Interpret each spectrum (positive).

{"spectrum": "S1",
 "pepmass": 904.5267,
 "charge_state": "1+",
 "ions": {"67.055": [46, "C5H7+"], "79.055": [36, "C6H7+"], "81.034": [47, "C5H5O+"], "81.071": [48, "C6H9+"], "91.055": [36, "C7H7+"], "93.071": [36, "C7H9+"], "211.133": [62, "C12H19O3+"], "285.170": [70, "C15H25O5+"], "335.258": [59, "C21H35O3+"], "545.384": [100, "C33H53O6+"]}}
Result: Ion C45H78NO17+, likely [M+NH4]+ of C45H74O17; structure open. Energy setting: 27.5.

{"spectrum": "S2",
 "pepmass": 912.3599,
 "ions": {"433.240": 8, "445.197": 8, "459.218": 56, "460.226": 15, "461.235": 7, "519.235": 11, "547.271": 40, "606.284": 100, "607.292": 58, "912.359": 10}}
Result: Unknown. Energy setting: 27.5.

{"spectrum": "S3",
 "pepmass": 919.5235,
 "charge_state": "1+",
 "ions": {"69.034": [3, "C4H5O+"], "81.034": [3, "C5H5O+"], "85.029": [4, "C4H5O2+"], "97.029": [4, "C5H5O2+"], "405.136": [5, "C24H21O6+"], "497.310": [5, "C25H46NaO8+"], "501.231": [8, "C22H38NaO11+"], "659.362": [5, "C31H56NaO13+"], "663.283": 8, "919.524": [100, "precursor"]}}
Result: Ion C44H80NaO18+, likely [M+Na]+ of C44H80O18; structure open. Likely class: Saccharolipids. Energy setting: 27.5.

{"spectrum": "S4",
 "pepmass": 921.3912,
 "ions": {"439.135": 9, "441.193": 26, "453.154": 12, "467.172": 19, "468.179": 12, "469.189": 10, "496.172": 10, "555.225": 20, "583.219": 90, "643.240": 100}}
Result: Unassigned. Energy setting: 27.5.

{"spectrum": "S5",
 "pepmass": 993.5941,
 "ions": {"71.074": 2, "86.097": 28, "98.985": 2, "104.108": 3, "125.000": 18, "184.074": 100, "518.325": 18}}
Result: Unassigned. Energy setting: 27.5.

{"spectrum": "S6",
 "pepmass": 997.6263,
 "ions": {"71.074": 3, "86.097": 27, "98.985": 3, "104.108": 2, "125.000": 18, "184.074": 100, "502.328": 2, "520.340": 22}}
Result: No annotation. Energy setting: 27.5.

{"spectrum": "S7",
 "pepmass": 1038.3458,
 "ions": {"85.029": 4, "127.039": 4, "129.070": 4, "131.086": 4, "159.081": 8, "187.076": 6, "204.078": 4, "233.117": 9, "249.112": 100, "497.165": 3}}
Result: Unknown. Energy setting: 27.5.

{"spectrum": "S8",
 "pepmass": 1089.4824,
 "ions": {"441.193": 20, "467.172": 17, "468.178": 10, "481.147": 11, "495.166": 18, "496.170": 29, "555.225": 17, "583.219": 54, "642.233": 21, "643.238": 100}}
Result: Unknown. Energy setting: 27.5.

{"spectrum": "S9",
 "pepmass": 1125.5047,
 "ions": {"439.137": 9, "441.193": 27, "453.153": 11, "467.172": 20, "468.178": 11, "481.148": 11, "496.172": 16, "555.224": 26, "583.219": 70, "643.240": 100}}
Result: Not annotated. Energy setting: 27.5.

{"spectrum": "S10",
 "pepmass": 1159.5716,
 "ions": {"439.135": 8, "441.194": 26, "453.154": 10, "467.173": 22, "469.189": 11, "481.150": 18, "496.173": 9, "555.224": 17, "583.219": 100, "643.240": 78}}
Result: No annotation. Energy setting: 27.5.

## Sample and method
Organism listed for the study: Euonymus alatus
MS platform: Q Exactive
Project: Reference metabolome of Euonymus alatus, several tissues, redundant spectra removed
